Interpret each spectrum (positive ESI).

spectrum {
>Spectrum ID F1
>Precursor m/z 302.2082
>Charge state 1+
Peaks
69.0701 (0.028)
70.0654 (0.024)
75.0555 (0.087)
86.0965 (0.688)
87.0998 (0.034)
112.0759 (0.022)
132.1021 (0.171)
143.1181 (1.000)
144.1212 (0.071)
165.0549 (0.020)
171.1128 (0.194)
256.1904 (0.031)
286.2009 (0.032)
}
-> Level 3: related to the [M+H]+ ion of ValylIsoleucine, CCC(C)C(NC(=O)C(N)C(C)C)C(=O)O, with +C3H5NO (+71.0371 Da). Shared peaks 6, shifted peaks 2. That gives C14H27N3O4 ([M+H]+). The formula is firmer than the structure. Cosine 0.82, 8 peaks. Elutes at 153 s.
Peak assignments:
  70.0654: C4H8N+
  86.0965: C5H12N+
  132.1021: C6H14NO2+
  143.1181: C7H15N2O+

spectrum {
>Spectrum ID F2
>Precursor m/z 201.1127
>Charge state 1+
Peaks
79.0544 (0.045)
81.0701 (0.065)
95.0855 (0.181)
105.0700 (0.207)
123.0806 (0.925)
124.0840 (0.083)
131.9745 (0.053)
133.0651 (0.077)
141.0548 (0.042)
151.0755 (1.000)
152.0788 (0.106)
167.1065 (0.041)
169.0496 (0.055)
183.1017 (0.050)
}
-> C10H17O4+; most likely C10H16O4 as [M+H]+. No structure assigned. (p = 0.91). Elutes at 158 s.
Candidates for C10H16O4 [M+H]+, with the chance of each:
  COC(=O)C1C(CC=O)CC(O)C1C, p=0.13
  COC(=O)C1CC2CCC1C(O)C2O, p=0.05
  2-(4-methoxycarbonylcyclohexyl)acetic acid, COC(=O)C1CCC(CC(=O)O)CC1, p=0.04
  methyl 5-(5-oxooxolan-2-yl)pentanoate, COC(=O)CCCCC1CCC(=O)O1, p=0.03
  other, p=0.75
Peak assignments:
  79.0544: C6H7+
  81.0701: C6H9+
  95.0855: C7H11+
  105.0700: C8H9+ (C2H8O4 lost)
  123.0806: C8H11O+ (C2H6O3 lost)
  133.0651: C9H9O+ (CH8O3 lost)
  141.0548: C7H9O3+ (C3H8O lost)
  151.0755: C9H11O2+ (CH6O2 lost)
  183.1017: C10H15O3+ (H2O lost)

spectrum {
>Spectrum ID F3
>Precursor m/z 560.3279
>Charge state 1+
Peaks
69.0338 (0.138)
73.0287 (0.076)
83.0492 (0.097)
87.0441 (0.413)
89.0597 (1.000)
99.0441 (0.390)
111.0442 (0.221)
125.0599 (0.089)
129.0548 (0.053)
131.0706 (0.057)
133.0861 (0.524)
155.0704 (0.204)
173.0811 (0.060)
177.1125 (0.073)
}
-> C24H50NO13+; most likely C24H46O13 as [M+NH4]+. No structure assigned. (p = 0.98). Elutes at 159 s.
Peak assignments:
  69.0338: C4H5O+
  73.0287: C3H5O2+
  83.0492: C5H7O+
  87.0441: C4H7O2+
  89.0597: C4H9O2+
  99.0441: C5H7O2+
  111.0442: C6H7O2+
  125.0599: C7H9O2+
  129.0548: C6H9O3+
  131.0706: C6H11O3+
  133.0861: C6H13O3+
  155.0704: C8H11O3+
  173.0811: C8H13O4+
  177.1125: C8H17O4+

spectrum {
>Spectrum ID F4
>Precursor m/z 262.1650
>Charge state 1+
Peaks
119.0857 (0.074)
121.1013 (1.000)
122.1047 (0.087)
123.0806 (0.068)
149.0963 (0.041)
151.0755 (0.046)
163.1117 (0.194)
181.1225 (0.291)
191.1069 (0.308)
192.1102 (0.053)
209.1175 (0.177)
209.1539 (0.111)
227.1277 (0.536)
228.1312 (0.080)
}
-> C12H24NO5+; most likely C12H20O5 as [M+NH4]+. No structure assigned. (p = 0.99). Elutes at 157 s.
Peak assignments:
  119.0857: C9H11+
  121.1013: C9H13+
  123.0806: C8H11O+
  149.0963: C10H13O+
  151.0755: C9H11O2+
  163.1117: C11H15O+ (CH9NO4 lost)
  181.1225: C11H17O2+ (CH7NO3 lost)
  191.1069: C12H15O2+ (H9NO3 lost)
  209.1175: C12H17O3+ (2 H2O + NH3 lost)
  227.1277: C12H19O4+ (H2O + NH3 lost)

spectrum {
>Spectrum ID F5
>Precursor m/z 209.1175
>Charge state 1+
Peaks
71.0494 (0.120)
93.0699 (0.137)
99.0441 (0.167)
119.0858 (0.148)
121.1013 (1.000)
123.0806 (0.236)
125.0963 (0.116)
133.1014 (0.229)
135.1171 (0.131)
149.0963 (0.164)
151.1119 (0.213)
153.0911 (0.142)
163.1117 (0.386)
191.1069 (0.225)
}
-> Composition C12H17O3+; not identified further. (p = 1.00). Elutes at 156 s.
Peak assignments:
  71.0494: C4H7O+
  93.0699: C7H9+
  99.0441: C5H7O2+
  119.0858: C9H11+ (C3H6O3 lost)
  121.1013: C9H13+ (C3H4O3 lost)
  123.0806: C8H11O+ (C4H6O2 lost)
  125.0963: C8H13O+ (C4H4O2 lost)
  133.1014: C10H13+ (C2H4O3 lost)
  135.1171: C10H15+ (C2H2O3 lost)
  149.0963: C10H13O+ (C2H4O2 lost)
  151.1119: C10H15O+ (C2H2O2 lost)
  153.0911: C9H13O2+ (C3H4O lost)
  163.1117: C11H15O+ (CH2O2 lost)
  191.1069: C12H15O2+ (H2O lost)

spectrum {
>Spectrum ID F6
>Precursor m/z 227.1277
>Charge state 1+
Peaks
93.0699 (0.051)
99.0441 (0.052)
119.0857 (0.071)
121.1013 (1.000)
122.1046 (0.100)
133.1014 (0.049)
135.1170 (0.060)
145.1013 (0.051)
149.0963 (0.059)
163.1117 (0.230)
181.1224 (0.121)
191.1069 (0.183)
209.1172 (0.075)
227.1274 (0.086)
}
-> Composition C12H19O4+; not identified further. (p = 1.00). Elutes at 154 s.
Peak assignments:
  93.0699: C7H9+
  99.0441: C5H7O2+
  119.0857: C9H11+
  121.1013: C9H13+
  133.1014: C10H13+ (C2H6O4 lost)
  135.1170: C10H15+ (C2H4O4 lost)
  145.1013: C11H13+ (CH6O4 lost)
  149.0963: C10H13O+ (C2H6O3 lost)
  163.1117: C11H15O+ (CH2O2 + H2O lost)
  181.1224: C11H17O2+ (CH2O2 lost)
  191.1069: C12H15O2+ (2 H2O lost)
  209.1172: C12H17O3+ (H2O lost)
  227.1274: precursor

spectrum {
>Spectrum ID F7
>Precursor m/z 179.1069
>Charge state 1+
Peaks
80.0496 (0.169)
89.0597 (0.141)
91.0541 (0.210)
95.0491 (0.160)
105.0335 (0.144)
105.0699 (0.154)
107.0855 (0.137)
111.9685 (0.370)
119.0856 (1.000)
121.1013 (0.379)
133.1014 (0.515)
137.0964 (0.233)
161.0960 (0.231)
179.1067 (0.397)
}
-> Composition C11H15O2+; not identified further. (p = 1.00). Elutes at 162 s.
Peak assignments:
  91.0541: C7H7+ (C4H8O2 lost)
  95.0491: C6H7O+ (C5H8O lost)
  105.0335: C7H5O+ (C4H10O lost)
  105.0699: C8H9+ (C3H6O2 lost)
  107.0855: C8H11+ (C3H4O2 lost)
  119.0856: C9H11+ (C2H4O2 lost)
  121.1013: C9H13+ (C2H2O2 lost)
  133.1014: C10H13+ (CH2O2 lost)
  137.0964: C9H13O+ (C2H2O lost)
  161.0960: C11H13O+ (H2O lost)
  179.1067: precursor

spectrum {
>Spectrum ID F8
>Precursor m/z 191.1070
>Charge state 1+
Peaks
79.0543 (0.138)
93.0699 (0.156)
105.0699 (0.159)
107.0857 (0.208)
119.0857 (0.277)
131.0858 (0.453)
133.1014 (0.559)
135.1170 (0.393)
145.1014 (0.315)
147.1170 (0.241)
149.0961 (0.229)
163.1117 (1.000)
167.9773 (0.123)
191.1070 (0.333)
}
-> Composition C12H15O2+; not identified further. (p = 0.99). Elutes at 156 s.
Peak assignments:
  79.0543: C6H7+
  93.0699: C7H9+ (C5H6O2 lost)
  105.0699: C8H9+ (C4H6O2 lost)
  107.0857: C8H11+ (C4H4O2 lost)
  119.0857: C9H11+ (C3H4O2 lost)
  131.0858: C10H11+ (C2H4O2 lost)
  133.1014: C10H13+ (C2H2O2 lost)
  135.1170: C10H15+ (C2O2 lost)
  145.1014: C11H13+ (CH2O2 lost)
  147.1170: C11H15+ (CO2 lost)
  149.0961: C10H13O+ (C2H2O lost)
  163.1117: C11H15O+ (CO lost)
  191.1070: precursor

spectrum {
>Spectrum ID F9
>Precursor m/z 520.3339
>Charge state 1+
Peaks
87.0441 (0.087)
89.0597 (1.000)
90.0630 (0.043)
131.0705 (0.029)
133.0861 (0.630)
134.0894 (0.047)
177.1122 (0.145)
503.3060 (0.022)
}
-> undecaethylene glycol, C22H46O12, [M+NH4]+, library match (level 2). SMILES OCCOCCOCCOCCOCCOCCOCCOCCOCCOCCOCCO. Compound class: Organic oxygen compounds / Organooxygen compounds. Elutes at 160 s.
Peak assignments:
  87.0441: C4H7O2+
  89.0597: C4H9O2+ from *CCOCCO
  131.0705: C6H11O3+
  133.0861: C6H13O3+ from *CCOCCOCCO
  177.1122: C8H17O4+ from *CCOCCOCCOCCO
  503.3060: C22H47O12+ (NH3 lost)

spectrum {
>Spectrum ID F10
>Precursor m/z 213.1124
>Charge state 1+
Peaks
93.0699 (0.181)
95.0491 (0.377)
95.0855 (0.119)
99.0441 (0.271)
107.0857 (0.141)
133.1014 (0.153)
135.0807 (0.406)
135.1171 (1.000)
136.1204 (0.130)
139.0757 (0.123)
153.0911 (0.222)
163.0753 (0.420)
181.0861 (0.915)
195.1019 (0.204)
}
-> Composition C11H17O4+; not identified further. (p = 0.99). Elutes at 154 s.
Peak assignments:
  93.0699: C7H9+
  95.0491: C6H7O+
  95.0855: C7H11+
  99.0441: C5H7O2+
  107.0857: C8H11+
  133.1014: C10H13+ (CH4O4 lost)
  135.0807: C9H11O+ (C2H6O3 lost)
  135.1171: C10H15+ (CH2O4 lost)
  139.0757: C8H11O2+ (C3H6O2 lost)
  153.0911: C9H13O2+ (C2H4O2 lost)
  163.0753: C10H11O2+ (CH6O2 lost)
  181.0861: C10H13O3+ (CH4O lost)
  195.1019: C11H15O3+ (H2O lost)

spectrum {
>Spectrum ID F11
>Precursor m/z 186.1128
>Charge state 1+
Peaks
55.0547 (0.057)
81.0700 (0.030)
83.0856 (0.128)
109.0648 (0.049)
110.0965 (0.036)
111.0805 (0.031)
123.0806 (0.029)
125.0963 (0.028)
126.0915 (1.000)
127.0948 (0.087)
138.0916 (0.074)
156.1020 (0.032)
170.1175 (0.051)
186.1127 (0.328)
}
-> Composition C9H16NO3+; not identified further. (p = 0.99). Elutes at 157 s.
Peak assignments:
  55.0547: C4H7+
  83.0856: C6H11+
  109.0648: C7H9O+ (C2H7NO2 lost)
  126.0915: C7H12NO+ (C2H4O2 lost)
  138.0916: C8H12NO+ (CH4O2 lost)
  186.1127: precursor

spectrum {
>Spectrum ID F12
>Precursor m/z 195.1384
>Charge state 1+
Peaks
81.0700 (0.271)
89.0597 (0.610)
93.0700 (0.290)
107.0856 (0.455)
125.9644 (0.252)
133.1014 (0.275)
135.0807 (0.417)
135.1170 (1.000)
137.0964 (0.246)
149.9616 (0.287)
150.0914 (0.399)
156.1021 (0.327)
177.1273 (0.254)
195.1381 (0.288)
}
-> Composition C12H19O2+; not identified further. (p = 0.92). Elutes at 153 s.
Peak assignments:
  81.0700: C6H9+
  93.0700: C7H9+
  107.0856: C8H11+ (C4H8O2 lost)
  133.1014: C10H13+ (C2H6O2 lost)
  135.0807: C9H11O+ (C3H8O lost)
  135.1170: C10H15+ (C2H4O2 lost)
  137.0964: C9H13O+ (C3H6O lost)
  177.1273: C12H17O+ (H2O lost)
  195.1381: precursor

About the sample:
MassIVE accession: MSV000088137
